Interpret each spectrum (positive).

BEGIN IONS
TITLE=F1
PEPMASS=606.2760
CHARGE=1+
85.029 6 C4H5O2+
143.085 5 C11H11+
145.050 3
145.101 9 C11H13+
147.044 4 C9H7O2+
157.101 21 C12H13+
163.112 10 C11H15O+
169.101 6 C13H13+
171.117 21 C13H15+
175.111 3
183.117 15 C14H15+
189.091 19 C12H13O2+
201.128 14 C14H17O+
217.122 100 C14H17O2+
219.139 6 C14H19O2+
229.122 21 C15H17O2+
247.133 45 C15H19O3+
265.143 3
END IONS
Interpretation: C27H44NO14+; most likely C27H40O14 as [M+NH4]+. No structure assigned. Eluted at 4.3 min.

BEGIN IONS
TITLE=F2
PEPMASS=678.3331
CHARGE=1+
57.034 3
93.070 14 C7H9+
107.086 6 C8H11+
111.044 2
121.101 100 C9H13+
133.065 22 C9H9O+
147.044 2
149.096 11 C10H13O+
167.107 7 C10H15O2+
191.107 4
295.154 15 C16H23O5+
313.164 40 C16H25O6+
END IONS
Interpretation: C31H52NO15+; most likely C31H48O15 as [M+NH4]+. No structure assigned. Class: Prenol lipids. Eluted at 4.6 min.

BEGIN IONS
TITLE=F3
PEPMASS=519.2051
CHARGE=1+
73.917 4
167.055 8 C5H11O6+
174.881 4
187.058 11 C6H12NaO5+
203.053 6 C6H12NaO6+
299.062 21 C9H15O11+
318.370 4
339.141 44 C15H24NaO7+ (C6H12O6 lost)
345.701 4
424.657 6
519.205 100 C21H36NaO13+ precursor
END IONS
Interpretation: C21H36NaO13+; most likely C21H36O13 as [M+Na]+. No structure assigned. Eluted at 2.6 min.

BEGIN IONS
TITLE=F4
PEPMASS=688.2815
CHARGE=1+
133.065 10 C9H9O+
145.029 3
147.044 3
163.039 5 C9H7O3+
177.055 100 C10H9O3+
323.112 42 C16H19O7+
323.150 3
END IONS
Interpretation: C31H46NO16+; most likely C31H42O16 as [M+NH4]+. No structure assigned. Class: Prenol lipids. Eluted at 4.4 min.

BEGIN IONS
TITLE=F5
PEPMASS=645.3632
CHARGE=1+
85.029 3
123.081 100 C8H11O+
131.049 7
149.096 5 C10H13O+
283.081 2
368.113 45 C17H20O9+•
369.116 62
423.289 4
447.290 2
465.300 6 C30H41O4+ (C6H12O6 lost)
483.311 5 C30H43O5+ (C6H10O5 lost)
645.362 20 C36H53O10+ precursor
END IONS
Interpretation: Ion formula C36H53O10+; adduct and structure open. Eluted at 5.1 min.

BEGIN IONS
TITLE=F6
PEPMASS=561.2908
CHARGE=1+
85.029 15 C4H5O2+
97.029 2
109.101 4 C8H13+
127.039 6 C6H7O3+
135.117 10 C10H15+
137.096 4
145.049 14 C6H9O4+
163.060 4 C6H11O5+
201.163 3
219.174 100 C15H23O+
237.185 5 C15H25O2+
END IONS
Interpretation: Ion formula C27H45O12+; adduct and structure open. Class: Prenol lipids. Eluted at 4.6 min.

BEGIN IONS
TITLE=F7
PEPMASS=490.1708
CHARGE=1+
85.029 2
120.982 2
126.124 2
134.060 3
147.044 100 C9H7O2+
162.055 5 C9H8NO2+
180.066 8 C9H10NO3+
198.076 67 C9H12NO4+
293.101 9 C15H17O6+ (C9H11NO4 lost)
346.404 2
430.789 3
490.170 89 C24H28NO10+ precursor
END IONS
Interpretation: Tentative composition C24H28NO10+. Eluted at 2.0 min.

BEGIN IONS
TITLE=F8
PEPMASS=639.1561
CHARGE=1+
71.050 2
85.029 4 C4H5O2+
127.039 2
131.049 12
147.044 3
163.040 4 C9H7O3+
172.072 2
285.040 8 C15H9O6+
287.055 9 C15H11O6+
301.070 100 C16H13O6+
317.065 88 C16H13O7+
331.081 15 C17H15O7+
412.954 2
463.090 8 C21H19O12+ (C7H12O5 lost)
493.096 5
END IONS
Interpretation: C28H31O17+; most likely C28H30O17 as [M+H]+. No structure assigned. Eluted at 4.7 min.

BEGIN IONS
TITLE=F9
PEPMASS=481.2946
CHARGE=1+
67.055 6 C5H7+
95.050 24 C6H7O+
97.065 10 C6H9O+
111.081 9 C7H11O+
123.081 11 C8H11O+
137.096 4 C9H13O+
139.075 15 C8H11O2+
147.117 7 C11H15+
165.091 8 C10H13O2+
189.127 14 C13H17O+
307.205 5 C22H27O+ (C8H14O4 lost)
325.216 5 C22H29O2+ (C8H12O3 lost)
403.262 5 C28H35O2+ (C2H6O3 lost)
421.274 8 C28H37O3+ (C2H4O2 lost)
439.284 7 C28H39O4+ (C2H2O lost)
445.273 5 C30H37O3+ (2 H2O lost)
463.285 19 C30H39O4+ (H2O lost)
481.295 100 C30H41O5+ precursor
END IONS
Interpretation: Ion formula C30H41O5+; adduct and structure open. Class: Steroids and steroid derivatives. Possibly formed in the source. Eluted at 5.4 min.

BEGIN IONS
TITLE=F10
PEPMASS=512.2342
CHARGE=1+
71.050 16 C4H7O+
81.070 5 C6H9+
85.029 39 C4H5O2+
105.070 10 C8H9+
111.044 4
123.081 48 C8H11O+
125.060 4
129.055 38 C6H9O3+
133.065 100 C9H9O+
147.065 19 C6H11O4+
151.075 83 C9H11O2+
164.092 4 C6H14NO4+
169.086 32 C9H13O3+
175.075 8 C11H11O2+
193.086 18 C11H13O3+
279.122 9 C15H19O5+
297.133 11
309.118 9 C12H21O9+
END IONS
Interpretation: C21H38NO13+; most likely C21H34O13 as [M+NH4]+. No structure assigned. Eluted at 3.0 min.

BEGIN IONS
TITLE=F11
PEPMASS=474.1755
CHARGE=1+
83.050 1
131.049 56
134.060 2
162.055 2
180.065 8 C9H10NO3+
198.076 70 C9H12NO4+
277.107 3 C15H17O5+ (C9H11NO4 lost)
474.176 100 C24H28NO9+ precursor
END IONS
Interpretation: Ion formula C24H28NO9+; adduct and structure open. Eluted at 4.2 min.

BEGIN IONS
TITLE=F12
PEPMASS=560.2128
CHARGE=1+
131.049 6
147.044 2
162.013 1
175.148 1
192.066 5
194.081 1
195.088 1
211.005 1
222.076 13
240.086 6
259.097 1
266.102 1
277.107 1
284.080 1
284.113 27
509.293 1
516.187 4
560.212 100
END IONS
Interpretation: Unknown. Eluted at 4.5 min.

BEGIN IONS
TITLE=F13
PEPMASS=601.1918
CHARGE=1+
83.050 11 C5H7O+
111.044 9 C6H7O2+
147.044 100 C9H7O2+
169.050 3
213.091 4 C14H13O2+
257.081 2
275.091 8 C15H15O5+
293.103 3
439.138 4
END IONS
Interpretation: Tentative composition C30H33O13+. Eluted at 4.5 min.

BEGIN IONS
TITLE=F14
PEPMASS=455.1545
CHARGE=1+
107.049 2
111.044 2
147.044 100 C9H7O2+
201.055 4
275.091 11 C15H15O5+ (C6H12O6 lost)
293.101 5 C15H17O6+ (C6H10O5 lost)
455.152 15 C21H27O11+ precursor
END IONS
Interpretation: Precursor ion composition C21H27O11+; no structure assigned. Eluted at 3.4 min.

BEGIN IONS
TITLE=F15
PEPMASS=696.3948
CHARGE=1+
95.049 10
97.065 8
111.081 37 C7H11O+
113.060 21 C6H9O2+
123.081 9
139.075 33 C8H11O2+
165.091 18 C10H13O2+
189.127 15
241.159 9 C17H21O+
325.216 9 C22H29O2+
369.206 14 C23H29O4+
387.216 25 C23H31O5+
403.263 9
421.273 10
445.273 8
463.284 30
481.295 100
499.305 90 C30H43O6+ (C6H15NO6 lost)
END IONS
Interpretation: Level 3: C36H54O12 | [M+NH4]+ | arvenin III or isomer | CC(C)(O)C=CC(=O)C(C)(O)C1C(O)CC2(C)C3CC=C4C(CC(OC5OC(CO)C(O)C(O)C5O)C(=O)C4(C)C)C3(C)C(=O)CC12C. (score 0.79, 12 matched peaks). Eluted at 5.4 min.

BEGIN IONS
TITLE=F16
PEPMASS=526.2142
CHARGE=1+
57.034 5 C3H5O+
71.050 48 C4H7O+
83.050 6 C5H7O+
85.029 100 C4H5O2+
111.045 8 C6H7O2+
119.049 9 C8H7O+
123.044 10 C7H7O2+
127.039 6 C6H7O3+
129.055 65 C6H9O3+
137.060 8 C8H9O2+
145.049 10 C6H9O4+
147.044 8 C9H7O2+
147.065 25 C6H11O4+
164.092 7 C6H14NO4+
165.055 32 C9H9O3+
183.065 28 C9H11O4+
293.101 5
311.112 10
END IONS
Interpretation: C21H36NO14+; most likely C21H32O14 as [M+NH4]+. No structure assigned. Eluted at 1.9 min.

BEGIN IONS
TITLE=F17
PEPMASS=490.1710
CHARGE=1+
111.044 2
147.044 100 C9H7O2+
162.055 3
165.055 3
180.065 9 C9H10NO3+
198.076 77 C9H12NO4+
293.102 11 C15H17O6+ (C9H11NO4 lost)
490.171 87 C24H28NO10+ precursor
END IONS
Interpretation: Tentative composition C24H28NO10+. Eluted at 3.2 min.

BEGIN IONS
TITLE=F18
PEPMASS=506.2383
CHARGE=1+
83.050 3
131.049 97
176.107 7 C11H14NO+
194.117 35 C11H16NO2+
212.128 11 C11H18NO3+
230.139 2
277.107 5 C15H17O5+
470.218 2
488.227 39 C26H34NO8+ (H2O lost)
506.238 100 C26H36NO9+ precursor
END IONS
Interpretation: Tentative composition C26H36NO9+. Eluted at 4.1 min.

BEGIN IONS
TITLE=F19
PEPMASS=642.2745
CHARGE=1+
83.050 11 C5H7O+
105.070 2
111.044 9 C6H7O2+
123.081 3
129.055 4
131.049 100
133.065 50 C9H9O+
147.044 3
151.075 13 C9H11O2+
171.080 8 C12H11O+
199.076 4
259.096 15 C15H15O4+
277.107 99 C15H17O5+
427.174 2
END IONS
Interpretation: C30H44NO14+; most likely C30H40O14 as [M+NH4]+. No structure assigned. Class: Prenol lipids. Eluted at 5.3 min.

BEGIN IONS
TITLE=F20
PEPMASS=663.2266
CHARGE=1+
70.066 7
83.050 4
111.044 2
112.087 3
131.049 100
147.044 6 C9H7O2+
177.054 4 C10H9O3+
231.112 3
232.098 2
274.120 2
276.097 5
277.106 9 C13H18NaO5+
320.123 4
369.177 6 C15H29O10+
387.188 17 C15H31O11+
483.161 4
631.259 5
645.276 13
END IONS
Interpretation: C30H40NaO15+; most likely C30H40O15 as [M+Na]+. No structure assigned. This ion alone may not settle the call. Eluted at 4.4 min.

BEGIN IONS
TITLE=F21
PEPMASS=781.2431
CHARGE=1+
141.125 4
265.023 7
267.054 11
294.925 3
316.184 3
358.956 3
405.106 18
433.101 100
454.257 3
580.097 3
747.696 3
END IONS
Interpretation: Not annotated. Eluted at 2.5 min.

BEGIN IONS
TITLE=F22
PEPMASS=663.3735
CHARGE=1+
85.029 8 C4H5O2+
95.086 12 C7H11+
113.096 100 C7H13O+
123.080 9 C8H11O+
141.091 7 C8H13O2+
147.117 6 C11H15+
149.096 12 C10H13O+
163.112 8 C11H15O+
167.106 13 C10H15O2+
175.112 6 C12H15O+
185.117 6 C10H17O3+
189.127 19 C13H17O+
405.277 9
423.290 11 C28H39O3+
441.300 9 C28H41O4+
447.288 10
465.300 30 C30H41O4+ (C6H14O7 lost)
483.310 35 C30H43O5+ (C6H12O6 lost)
END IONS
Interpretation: Ion formula C36H55O11+; adduct and structure open. Class: Steroids and steroid derivatives. Eluted at 5.3 min.

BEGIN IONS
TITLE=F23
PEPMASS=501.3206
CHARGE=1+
95.086 11 C7H11+
107.086 4 C8H11+
113.096 100 C7H13O+
123.080 15 C8H11O+
141.091 11 C8H13O2+
149.096 8 C10H13O+
163.112 5 C11H15O+
167.107 22 C10H15O2+
185.118 11 C10H17O3+
187.112 4 C13H15O+
189.127 9 C13H17O+
259.169 4
409.239 5
423.291 5
465.299 19 C30H41O4+ (2 H2O lost)
483.165 5
483.310 45 C30H43O5+ (H2O lost)
501.320 9 C30H45O6+ precursor
END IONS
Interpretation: Level 3: related to the [M+H-H2O]+ ion of Cucurbitacin IIb, CC(C)(O)CCC(=O)C(C)(O)C1C(O)CC2(C)C3CC=C4C(CC(O)C(O)C4(C)C)C3(C)C(=O)CC12C, with -H2 (-2.0157 Da). (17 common, 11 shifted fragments) That gives C30H45O6+. The scaffold is a hypothesis. Eluted at 5.3 min.

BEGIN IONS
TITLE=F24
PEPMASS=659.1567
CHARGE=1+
131.049 3
253.069 5 C10H14NaO6+
315.087 2
322.045 3
327.068 5 C12H16NaO9+
337.068 100 C17H14NaO6+
345.079 15 C12H18NaO10+
659.155 13 C29H32NaO16+ precursor
END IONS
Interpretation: C29H32NaO16+; most likely C29H32O16 as [M+Na]+. No structure assigned. Class: Flavonoids. Eluted at 5.3 min.
Possible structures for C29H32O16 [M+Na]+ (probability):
  COc1ccc(-c2cc(=O)c3c(O)c(OC)c(OC4OC(C(=O)O)C(O)C(O)C4OC4OC(C)C(O)C(O)C4O)cc3o2)cc1, p=20%
  other, p=80%

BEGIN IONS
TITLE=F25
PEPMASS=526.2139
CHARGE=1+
71.050 44 C4H7O+
83.050 7 C5H7O+
85.029 100 C4H5O2+
97.029 5 C5H5O2+
111.044 7 C6H7O2+
119.049 7 C8H7O+
123.044 10 C7H7O2+
127.039 6 C6H7O3+
129.055 71 C6H9O3+
137.060 7 C8H9O2+
145.050 8 C6H9O4+
147.044 10 C9H7O2+
147.065 24 C6H11O4+
164.092 9 C6H14NO4+
165.055 33 C9H9O3+
181.049 5 C9H9O4+
183.065 25 C9H11O4+
311.113 9
END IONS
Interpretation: C21H36NO14+; most likely C21H32O14 as [M+NH4]+. No structure assigned. Eluted at 2.3 min.

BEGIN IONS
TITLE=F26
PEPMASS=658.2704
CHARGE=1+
133.065 14 C9H9O+
147.044 100 C9H7O2+
293.102 40 C15H17O6+
END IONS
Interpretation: C30H44NO15+; most likely C30H40O15 as [M+NH4]+. No structure assigned. Class: Prenol lipids. Eluted at 4.4 min.

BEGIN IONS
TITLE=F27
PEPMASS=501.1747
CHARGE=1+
83.050 2
137.060 12 C8H9O2+
147.044 3
175.039 11 C10H7O3+
177.054 4 C10H9O3+
179.070 6 C10H11O3+
180.078 3
201.055 100 C12H9O3+
224.092 4
225.095 3
231.065 5 C13H11O4+
305.081 14 C19H13O4+ (C7H16O6 lost)
307.097 3
311.091 3
325.106 10
337.107 17 C20H17O5+ (C6H12O5 lost)
355.117 61 C20H19O6+ (C6H10O4 lost)
501.171 5 C26H29O10+ precursor
END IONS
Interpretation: Ion formula C26H29O10+; adduct and structure open. Eluted at 4.3 min.

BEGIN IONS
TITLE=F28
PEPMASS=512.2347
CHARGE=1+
71.050 12 C4H7O+
81.070 4 C6H9+
85.029 45 C4H5O2+
105.070 10 C8H9+
123.081 45 C8H11O+
127.039 4 C6H7O3+
129.055 38 C6H9O3+
133.065 100 C9H9O+
147.065 20 C6H11O4+
151.075 82 C9H11O2+
164.092 6 C6H14NO4+
167.071 4 C9H11O3+
169.086 34 C9H13O3+
175.075 9
193.086 17 C11H13O3+
279.123 9 C15H19O5+
297.134 10
309.117 10 C12H21O9+
END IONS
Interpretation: C21H38NO13+; most likely C21H34O13 as [M+NH4]+. No structure assigned. Eluted at 1.9 min.

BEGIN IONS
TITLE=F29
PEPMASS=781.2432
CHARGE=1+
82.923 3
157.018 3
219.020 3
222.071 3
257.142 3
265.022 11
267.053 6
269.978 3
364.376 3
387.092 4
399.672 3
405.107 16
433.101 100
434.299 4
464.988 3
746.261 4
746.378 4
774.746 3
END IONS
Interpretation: No annotation. Eluted at 2.6 min.

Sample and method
Organism: Veronicastrum virginicum
Acquired on: Orbitrap Fusion
Study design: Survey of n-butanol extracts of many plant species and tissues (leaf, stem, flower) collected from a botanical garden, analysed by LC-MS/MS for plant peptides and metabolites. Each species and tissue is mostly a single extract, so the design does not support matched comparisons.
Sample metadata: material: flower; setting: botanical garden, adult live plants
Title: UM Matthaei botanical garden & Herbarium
